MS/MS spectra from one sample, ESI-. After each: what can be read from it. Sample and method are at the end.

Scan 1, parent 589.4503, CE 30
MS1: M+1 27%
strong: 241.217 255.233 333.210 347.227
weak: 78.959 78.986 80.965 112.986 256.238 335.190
Unassigned. tR 426 s.

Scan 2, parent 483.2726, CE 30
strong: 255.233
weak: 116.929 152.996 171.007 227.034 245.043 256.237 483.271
Lipid: LPG 16:0 (C22H45O9P, [M-H]-). tR 422 s.
Assigned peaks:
- m/z 483.271 precursor
- m/z 255.233 C16H31O2-
- m/z 152.996 C3H6O5P-

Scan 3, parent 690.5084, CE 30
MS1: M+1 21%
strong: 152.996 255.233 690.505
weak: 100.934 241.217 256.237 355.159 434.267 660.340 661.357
Ion formula C37H73NO8P-; adduct and structure open. (p = 1.00). tR 433 s.
Assigned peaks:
- m/z 690.505 precursor
- m/z 434.267 C21H41NO6P-
- m/z 255.233 C16H31O2-
- m/z 241.217 C15H29O2-
- m/z 152.996 C3H6O5P-

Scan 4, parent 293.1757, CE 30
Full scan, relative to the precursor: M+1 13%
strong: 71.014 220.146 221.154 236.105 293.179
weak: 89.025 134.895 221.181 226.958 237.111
Likely formula C17H26O4 ([M-H]-, ion C17H25O4-). (p = 0.98). tR 427 s.
Candidates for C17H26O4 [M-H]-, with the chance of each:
- CC(C)(C)C1=CC(O)(CCC(=O)O)C=C(C(C)(C)C)C1=O: 32%
- CCOC(=O)C1=CC(O)(C(C)(C)C)C(=O)C(C(C)(C)C)=C1: 4%
- (3,5-ditert-butyl-4-hydroxyphenyl) 3-hydroxypropanoate, CC(C)(C)c1cc(OC(=O)CCO)cc(C(C)(C)C)c1O: 4%
- other: 60%
Assigned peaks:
- m/z 293.179 precursor
- m/z 236.105 C13H16O4-•
- m/z 221.154 C14H21O2- loss of C3H4O2
- m/z 220.146 C14H20O2-•
- m/z 89.025 C3H5O3-
- m/z 71.014 C3H3O2-

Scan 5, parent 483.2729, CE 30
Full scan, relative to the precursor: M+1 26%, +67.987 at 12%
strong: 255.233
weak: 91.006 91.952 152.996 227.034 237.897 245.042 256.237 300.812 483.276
[M-H]- of LPG 16:0, C22H45O9P (rule-based lipid annotation). Branching and the place of the chain on the backbone are not determined. tR 426 s.
Assigned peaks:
- m/z 483.276 precursor
- m/z 255.233 C16H31O2-
- m/z 152.996 C3H6O5P-

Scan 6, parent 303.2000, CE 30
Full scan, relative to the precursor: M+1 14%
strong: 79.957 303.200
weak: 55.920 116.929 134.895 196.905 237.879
Likely formula C16H32O3S ([M-H]-, ion C16H31O3S-). (p = 0.96). tR 428 s.
Candidates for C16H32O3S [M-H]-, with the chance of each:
- hexadec-2-ene-1-sulfonic acid, CCCCCCCCCCCCCC=CCS(=O)(=O)O: 44%
- other: 56%

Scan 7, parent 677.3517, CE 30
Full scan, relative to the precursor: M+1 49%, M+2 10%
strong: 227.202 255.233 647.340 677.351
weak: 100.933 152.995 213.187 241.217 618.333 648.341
Not annotated. tR 432 s.

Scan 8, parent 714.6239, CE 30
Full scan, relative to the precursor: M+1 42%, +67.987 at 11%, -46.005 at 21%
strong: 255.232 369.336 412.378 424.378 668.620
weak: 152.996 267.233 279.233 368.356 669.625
Ion formula C42H84NO7-; adduct and structure open. Class: Sphingolipids. (p = 1.00). tR 428 s.
Assigned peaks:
- m/z 668.620 C41H82NO5- loss of CH2O2
- m/z 279.233 C18H31O2-
- m/z 267.233 C17H31O2-
- m/z 255.232 C16H31O2-

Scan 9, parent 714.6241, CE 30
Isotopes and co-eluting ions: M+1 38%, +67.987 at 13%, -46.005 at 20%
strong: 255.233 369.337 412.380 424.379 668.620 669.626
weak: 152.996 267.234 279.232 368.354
Ion formula C42H84NO7-; adduct and structure open. Class: Sphingolipids. (p = 1.00). tR 432 s.
Assigned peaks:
- m/z 668.620 C41H82NO5- loss of CH2O2
- m/z 424.379 C26H50NO3-
- m/z 412.380 C25H50NO3-
- m/z 369.337 C23H45O3-
- m/z 368.354 C23H46NO2-
- m/z 279.232 C18H31O2-
- m/z 267.234 C17H31O2-
- m/z 255.233 C16H31O2-

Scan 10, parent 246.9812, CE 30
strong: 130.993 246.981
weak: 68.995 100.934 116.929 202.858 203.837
No annotation. tR 422 s.

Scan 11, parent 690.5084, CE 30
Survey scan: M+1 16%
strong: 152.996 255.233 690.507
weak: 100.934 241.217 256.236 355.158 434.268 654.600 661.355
Ion formula C37H73NO8P-; adduct and structure open. Class: Glycerophospholipids. (p = 1.00). tR 425 s.
Assigned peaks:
- m/z 690.507 precursor
- m/z 434.268 C21H41NO6P-
- m/z 255.233 C16H31O2-
- m/z 241.217 C15H29O2-
- m/z 152.996 C3H6O5P-

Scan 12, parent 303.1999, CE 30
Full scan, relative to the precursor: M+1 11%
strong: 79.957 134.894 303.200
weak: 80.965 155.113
Likely formula C16H32O3S ([M-H]-, ion C16H31O3S-). (p = 0.99). tR 424 s.
Candidates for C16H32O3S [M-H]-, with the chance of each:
- hexadec-2-ene-1-sulfonic acid, CCCCCCCCCCCCCC=CCS(=O)(=O)O: 30%
- other: 70%

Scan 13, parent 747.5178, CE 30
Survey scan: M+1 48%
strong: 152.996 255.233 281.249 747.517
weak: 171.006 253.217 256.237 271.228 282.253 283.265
phosphatidylglycerol (or its isomer BMP); PG 16:0_18:1; C40H77O10P; [M-H]-. tR 428 s.
Assigned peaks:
- m/z 747.517 precursor
- m/z 281.249 C18H33O2-
- m/z 255.233 C16H31O2-
- m/z 253.217 C16H29O2-
- m/z 152.996 C3H6O5P-

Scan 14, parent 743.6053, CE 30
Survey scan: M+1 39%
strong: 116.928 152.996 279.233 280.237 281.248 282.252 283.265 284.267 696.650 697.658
No annotation. tR 429 s.

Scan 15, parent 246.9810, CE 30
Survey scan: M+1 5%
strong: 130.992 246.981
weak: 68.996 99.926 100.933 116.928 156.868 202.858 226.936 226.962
Not annotated. tR 426 s.

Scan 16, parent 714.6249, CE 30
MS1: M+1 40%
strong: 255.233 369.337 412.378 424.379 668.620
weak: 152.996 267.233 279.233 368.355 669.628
Ion formula C42H84NO7-; adduct and structure open. (p = 1.00). tR 423 s.
Assigned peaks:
- m/z 668.620 C41H82NO5- loss of CH2O2
- m/z 424.379 C26H50NO3-
- m/z 369.337 C23H45O3-
- m/z 368.355 C23H46NO2-
- m/z 279.233 C18H31O2-
- m/z 267.233 C17H31O2-
- m/z 255.233 C16H31O2-

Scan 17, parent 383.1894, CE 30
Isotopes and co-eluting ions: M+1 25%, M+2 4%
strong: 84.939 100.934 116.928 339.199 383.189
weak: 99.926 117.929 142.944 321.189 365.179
No annotation. tR 434 s.

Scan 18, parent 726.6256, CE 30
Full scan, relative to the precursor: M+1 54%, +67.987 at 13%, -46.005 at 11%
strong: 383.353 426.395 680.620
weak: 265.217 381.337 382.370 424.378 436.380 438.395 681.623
Ion formula C43H84NO7-; adduct and structure open. Class: Sphingolipids. (p = 1.00). tR 429 s.
Assigned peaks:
- m/z 680.620 C42H82NO5- loss of CH2O2
- m/z 438.395 C27H52NO3-
- m/z 436.380 C27H50NO3-
- m/z 426.395 C26H52NO3-
- m/z 383.353 C24H47O3-
- m/z 381.337 C24H45O3-

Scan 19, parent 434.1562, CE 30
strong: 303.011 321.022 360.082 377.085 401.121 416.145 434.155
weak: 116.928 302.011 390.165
No annotation. tR 421 s.

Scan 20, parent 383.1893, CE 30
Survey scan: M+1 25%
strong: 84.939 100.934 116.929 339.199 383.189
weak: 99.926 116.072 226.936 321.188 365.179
No confident match or formula. tR 430 s.

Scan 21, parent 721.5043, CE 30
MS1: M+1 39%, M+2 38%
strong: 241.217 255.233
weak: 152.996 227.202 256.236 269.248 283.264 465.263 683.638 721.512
Fragments are those of a phosphatidylglycerol (or its isomer BMP). Mass fits PG 16:0_16:0, C38H75O10P, as [M-H]-. tR 423 s.
Assigned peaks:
- m/z 283.264 C18H35O2-
- m/z 269.248 C17H33O2-
- m/z 255.233 C16H31O2-
- m/z 241.217 C15H29O2-
- m/z 227.202 C14H27O2-
- m/z 152.996 C3H6O5P-

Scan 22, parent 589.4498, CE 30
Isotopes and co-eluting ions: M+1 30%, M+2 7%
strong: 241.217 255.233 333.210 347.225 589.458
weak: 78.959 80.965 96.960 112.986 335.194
Unassigned. tR 433 s.

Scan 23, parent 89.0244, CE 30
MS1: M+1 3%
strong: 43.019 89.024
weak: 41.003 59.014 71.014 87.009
Ion formula C3H5O3-; adduct and structure open. Possibly formed in the source. (p = 1.00). tR 423 s.
Assigned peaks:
- m/z 89.024 precursor
- m/z 71.014 C3H3O2- loss of H2O
- m/z 59.014 C2H3O2- loss of CH2O
- m/z 43.019 C2H3O- loss of CH2O2
- m/z 41.003 C2HO- loss of CH4O2

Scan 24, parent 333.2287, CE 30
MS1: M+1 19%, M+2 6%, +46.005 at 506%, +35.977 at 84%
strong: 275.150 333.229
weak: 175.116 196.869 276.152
Ion formula C17H33O6-; adduct and structure open. This ion alone may not settle the call. (p = 0.96). tR 424 s.
Assigned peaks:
- m/z 333.229 precursor
- m/z 275.150 C13H23O6- loss of C4H10

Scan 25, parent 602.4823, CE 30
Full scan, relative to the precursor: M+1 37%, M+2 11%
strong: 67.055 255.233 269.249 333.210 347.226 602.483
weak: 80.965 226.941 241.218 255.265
Best ion formula, uncertain: C34H68NO5S-. Class: Fatty Acyls. (p = 0.69). tR 425 s.
Assigned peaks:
- m/z 602.483 precursor
- m/z 347.226 C18H35O4S-
- m/z 333.210 C17H33O4S-
- m/z 269.249 C17H33O2-
- m/z 255.233 C16H31O2-
- m/z 241.218 C15H29O2-
- m/z 80.965 HO3S-
- m/z 67.055 C5H7-

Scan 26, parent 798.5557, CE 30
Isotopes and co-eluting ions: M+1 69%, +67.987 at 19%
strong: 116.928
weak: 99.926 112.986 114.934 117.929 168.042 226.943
Unassigned. tR 435 s.

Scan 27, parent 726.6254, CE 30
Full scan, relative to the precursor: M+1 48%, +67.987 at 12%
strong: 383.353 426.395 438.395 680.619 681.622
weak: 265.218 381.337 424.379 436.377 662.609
Ion formula C43H84NO7-; adduct and structure open. (p = 1.00). tR 434 s.
Assigned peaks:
- m/z 680.619 C42H82NO5- loss of CH2O2
- m/z 438.395 C27H52NO3-
- m/z 426.395 C26H52NO3-
- m/z 424.379 C26H50NO3-
- m/z 383.353 C24H47O3-
- m/z 381.337 C24H45O3-

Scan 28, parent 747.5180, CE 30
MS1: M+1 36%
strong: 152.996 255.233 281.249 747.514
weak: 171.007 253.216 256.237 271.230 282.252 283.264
Head-group and chain ions give phosphatidylglycerol (or its isomer BMP): PG 16:0_18:1, C40H77O10P, [M-H]-. Chain lengths come from the fragments; sn-positions and double-bond positions are open. tR 423 s.
Assigned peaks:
- m/z 747.514 precursor
- m/z 283.264 C18H35O2-
- m/z 281.249 C18H33O2-
- m/z 255.233 C16H31O2-
- m/z 152.996 C3H6O5P-

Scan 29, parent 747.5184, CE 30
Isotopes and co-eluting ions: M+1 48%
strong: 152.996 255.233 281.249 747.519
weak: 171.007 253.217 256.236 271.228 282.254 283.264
PG 16:0_18:1, C40H77O10P, [M-H]-; phosphatidylglycerol (or its isomer BMP) by its class-specific fragments. tR 432 s.
Assigned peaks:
- m/z 747.519 precursor
- m/z 283.264 C18H35O2-
- m/z 281.249 C18H33O2-
- m/z 255.233 C16H31O2-
- m/z 253.217 C16H29O2-
- m/z 152.996 C3H6O5P-

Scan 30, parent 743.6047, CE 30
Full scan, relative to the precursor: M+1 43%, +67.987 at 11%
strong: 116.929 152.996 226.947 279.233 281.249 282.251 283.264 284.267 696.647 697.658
No annotation. tR 425 s.

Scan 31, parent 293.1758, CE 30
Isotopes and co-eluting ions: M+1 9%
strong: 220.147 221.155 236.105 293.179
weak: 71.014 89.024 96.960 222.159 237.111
Best formula C17H26O4 as [M-H]-; not identified further. tR 432 s.
Assigned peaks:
- m/z 293.179 precursor
- m/z 236.105 C13H16O4-•
- m/z 221.155 C14H21O2- loss of C3H4O2
- m/z 220.147 C14H20O2-•
- m/z 71.014 C3H3O2-

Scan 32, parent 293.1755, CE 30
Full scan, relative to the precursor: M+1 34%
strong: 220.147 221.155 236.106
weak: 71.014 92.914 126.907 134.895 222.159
Likely formula C17H26O4 ([M-H]-, ion C17H25O4-). (p = 0.99). tR 422 s.
Candidates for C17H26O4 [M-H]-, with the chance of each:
- CC(C)(C)C1=CC(O)(CCC(=O)O)C=C(C(C)(C)C)C1=O: 32%
- CCOC(=O)C1=CC(O)(C(C)(C)C)C(=O)C(C(C)(C)C)=C1: 4%
- (3,5-ditert-butyl-4-hydroxyphenyl) 3-hydroxypropanoate, CC(C)(C)c1cc(OC(=O)CCO)cc(C(C)(C)C)c1O: 4%
- other: 60%
Assigned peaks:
- m/z 236.106 C13H16O4-•
- m/z 221.155 C14H21O2- loss of C3H4O2
- m/z 220.147 C14H20O2-•
- m/z 71.014 C3H3O2-

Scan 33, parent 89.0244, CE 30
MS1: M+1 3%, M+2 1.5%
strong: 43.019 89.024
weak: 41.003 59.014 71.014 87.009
Ion formula C3H5O3-; adduct and structure open. (p = 1.00). tR 427 s.
Assigned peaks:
- m/z 89.024 precursor
- m/z 71.014 C3H3O2- loss of H2O
- m/z 59.014 C2H3O2- loss of CH2O
- m/z 43.019 C2H3O- loss of CH2O2
- m/z 41.003 C2HO- loss of CH4O2

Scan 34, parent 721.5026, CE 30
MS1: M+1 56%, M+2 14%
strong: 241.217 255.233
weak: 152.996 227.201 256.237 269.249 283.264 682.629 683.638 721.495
Level 3: PG 16:0_16:0 | C38H75O10P | [M-H]-. tR 430 s.
Assigned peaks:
- m/z 721.495 precursor
- m/z 283.264 C18H35O2-
- m/z 269.249 C17H33O2-
- m/z 255.233 C16H31O2-
- m/z 241.217 C15H29O2-
- m/z 227.201 C14H27O2-
- m/z 152.996 C3H6O5P-

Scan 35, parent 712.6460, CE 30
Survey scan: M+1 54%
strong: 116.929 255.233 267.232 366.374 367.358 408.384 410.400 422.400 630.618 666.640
Ion formula C43H86NO6-; adduct and structure open. Class: Sphingolipids. (p = 1.00). tR 427 s.
Assigned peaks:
- m/z 666.640 C42H84NO4- loss of CH2O2
- m/z 630.618 C42H80NO2- loss of CH6O4
- m/z 422.400 C27H52NO2-
- m/z 410.400 C26H52NO2-
- m/z 408.384 C26H50NO2-
- m/z 367.358 C24H47O2-
- m/z 366.374 C24H48NO-
- m/z 267.232 C17H31O2-
- m/z 255.233 C16H31O2-

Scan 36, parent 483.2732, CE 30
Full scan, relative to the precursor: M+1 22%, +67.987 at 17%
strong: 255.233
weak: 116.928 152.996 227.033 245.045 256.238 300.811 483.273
lysophosphatidylglycerol; LPG 16:0; C22H45O9P; [M-H]-. The spectrum gives chain length, not branching or attachment site. tR 431 s.
Assigned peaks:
- m/z 483.273 precursor
- m/z 255.233 C16H31O2-
- m/z 152.996 C3H6O5P-

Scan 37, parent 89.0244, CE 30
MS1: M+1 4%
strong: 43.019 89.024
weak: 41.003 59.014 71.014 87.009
Ion formula C3H5O3-; adduct and structure open. (p = 1.00). tR 431 s.
Assigned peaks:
- m/z 89.024 precursor
- m/z 71.014 C3H3O2- loss of H2O
- m/z 59.014 C2H3O2- loss of CH2O
- m/z 43.019 C2H3O- loss of CH2O2
- m/z 41.003 C2HO- loss of CH4O2

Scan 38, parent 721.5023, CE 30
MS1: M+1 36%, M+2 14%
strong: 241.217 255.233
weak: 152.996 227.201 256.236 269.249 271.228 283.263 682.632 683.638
phosphatidylglycerol (or its isomer BMP); PG 16:0_16:0; C38H75O10P; [M-H]-. tR 426 s.
Assigned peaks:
- m/z 283.263 C18H35O2-
- m/z 269.249 C17H33O2-
- m/z 255.233 C16H31O2-
- m/z 241.217 C15H29O2-
- m/z 227.201 C14H27O2-
- m/z 152.996 C3H6O5P-

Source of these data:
Organism or sample type: Lacticaseibacillus casei
Mass spectrometer: Thermo Orbitrap Exploris 120
Study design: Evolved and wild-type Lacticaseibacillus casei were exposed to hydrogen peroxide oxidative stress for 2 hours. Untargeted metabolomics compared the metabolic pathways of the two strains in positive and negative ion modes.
Run details: medium: MRS; dose: 1.5 mM; material: bacterial cells; treatment: hydrogen peroxide oxidative stress; time: 2 hours; genotype: wild type; method: negative ion mode, reversed phase
Title: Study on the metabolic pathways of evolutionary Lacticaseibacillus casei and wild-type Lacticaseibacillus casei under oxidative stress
